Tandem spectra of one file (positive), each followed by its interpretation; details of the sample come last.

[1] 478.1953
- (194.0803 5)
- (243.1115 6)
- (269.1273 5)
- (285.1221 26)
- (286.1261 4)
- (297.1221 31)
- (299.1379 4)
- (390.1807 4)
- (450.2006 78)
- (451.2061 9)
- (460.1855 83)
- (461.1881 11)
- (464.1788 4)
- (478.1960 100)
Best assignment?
Composition C26H28N3O6+; not identified further. Likely class: Tetrapyrroles and derivatives.
Structure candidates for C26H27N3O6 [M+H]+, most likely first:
  0.06 C=CC1=C(C)C(=O)N=C1C=c1[nH]c(=Cc2[nH]c(C=O)c(C)c2CCC(=O)O)c(CCC(=O)O)c1C (in silico)
  0.06 C=CC1=C(C)C(C=c2[nH]c(=Cc3[nH]c(C=O)c(C)c3CCC(=O)O)c(CCC(=O)O)c2C)=NC1=O (in silico)
  0.88 not listed
Peak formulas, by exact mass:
  194.0803: C10H12NO3+
  243.1115: C14H15N2O2+
  269.1273: C16H17N2O2+
  285.1221: C16H17N2O3+
  297.1221: C17H17N2O3+
  299.1379: C17H19N2O3+
  390.1807: C23H24N3O3+ loss of C3H4O3
  450.2006: C25H28N3O5+ loss of CO
  460.1855: C26H26N3O5+ loss of H2O
  464.1788: C25H26N3O6+ loss of CH2
  478.1960: C26H28N3O6+ (precursor)

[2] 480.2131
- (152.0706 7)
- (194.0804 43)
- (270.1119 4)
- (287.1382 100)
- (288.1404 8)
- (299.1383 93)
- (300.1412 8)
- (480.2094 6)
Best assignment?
Likely formula C26H29N3O6 ([M+H]+, ion C26H30N3O6+). Likely class: Tetrapyrroles and derivatives.
Structure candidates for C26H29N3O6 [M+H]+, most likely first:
  0.22 C=CC1=C(C)C(=Cc2[nH]c(Cc3[nH]c(C=O)c(C)c3CCC(=O)O)c(CCC(=O)O)c2C)NC1=O
  0.18 C=CC1=C(C)C(=O)NC1=Cc1[nH]c(Cc2[nH]c(C=O)c(C)c2CCC(=O)O)c(CCC(=O)O)c1C
  0.60 not listed
Peak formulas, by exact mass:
  152.0706: C8H10NO2+
  194.0804: C10H12NO3+
  270.1119: C16H16NO3+
  287.1382: C16H19N2O3+
  299.1383: C17H19N2O3+
  480.2094: C26H30N3O6+ (precursor)

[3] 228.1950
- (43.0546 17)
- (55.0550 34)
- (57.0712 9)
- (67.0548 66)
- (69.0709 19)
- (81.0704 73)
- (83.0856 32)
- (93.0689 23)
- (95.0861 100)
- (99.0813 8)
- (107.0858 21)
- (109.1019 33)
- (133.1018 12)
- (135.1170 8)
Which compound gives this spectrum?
Composition C13H26NO2+; not identified further.
Peak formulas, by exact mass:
  43.0546: C3H7+
  55.0550: C4H7+
  67.0548: C5H7+
  69.0709: C5H9+
  81.0704: C6H9+
  83.0856: C6H11+
  93.0689: C7H9+
  95.0861: C7H11+
  99.0813: C6H11O+
  107.0858: C8H11+
  109.1019: C8H13+
  133.1018: C10H13+ loss of C3H13NO2
  135.1170: C10H15+ loss of C3H11NO2

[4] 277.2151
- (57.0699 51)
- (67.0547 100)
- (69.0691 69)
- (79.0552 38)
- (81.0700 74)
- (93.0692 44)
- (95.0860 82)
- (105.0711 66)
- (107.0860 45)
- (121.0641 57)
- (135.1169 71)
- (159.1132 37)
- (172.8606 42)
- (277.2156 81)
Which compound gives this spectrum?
Likely formula C18H28O2 ([M+H]+, ion C18H29O2+).
Structure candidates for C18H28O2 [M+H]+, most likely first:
  0.39 Bolandiol, CC12CCC3C4CCC(O)C=C4CCC3C1CCC2O
  0.61 not listed
Peak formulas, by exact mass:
  57.0699: C4H9+
  67.0547: C5H7+
  69.0691: C5H9+
  79.0552: C6H7+
  81.0700: C6H9+
  93.0692: C7H9+
  95.0860: C7H11+
  107.0860: C8H11+
  121.0641: C8H9O+
  135.1169: C10H15+
  277.2156: C18H29O2+ (precursor)

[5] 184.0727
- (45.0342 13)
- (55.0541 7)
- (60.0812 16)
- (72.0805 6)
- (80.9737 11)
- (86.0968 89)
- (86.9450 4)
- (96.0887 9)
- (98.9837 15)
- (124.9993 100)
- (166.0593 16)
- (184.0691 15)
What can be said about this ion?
Composition C5H15NO4P+; not identified further.
Peak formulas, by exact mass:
  45.0342: C2H5O+
  55.0541: C4H7+
  60.0812: C3H10N+
  72.0805: C4H10N+
  80.9737: H2O3P+
  86.0968: C5H12N+ loss of H3PO4
  98.9837: H4O4P+ loss of C5H11N
  124.9993: C2H6O4P+ loss of C3H9N

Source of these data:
Organism: Homo sapiens
MS platform: 6545 Q-TOF LC/MS
Study: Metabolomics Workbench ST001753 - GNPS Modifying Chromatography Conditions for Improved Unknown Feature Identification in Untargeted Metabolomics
Keywords: GNPS
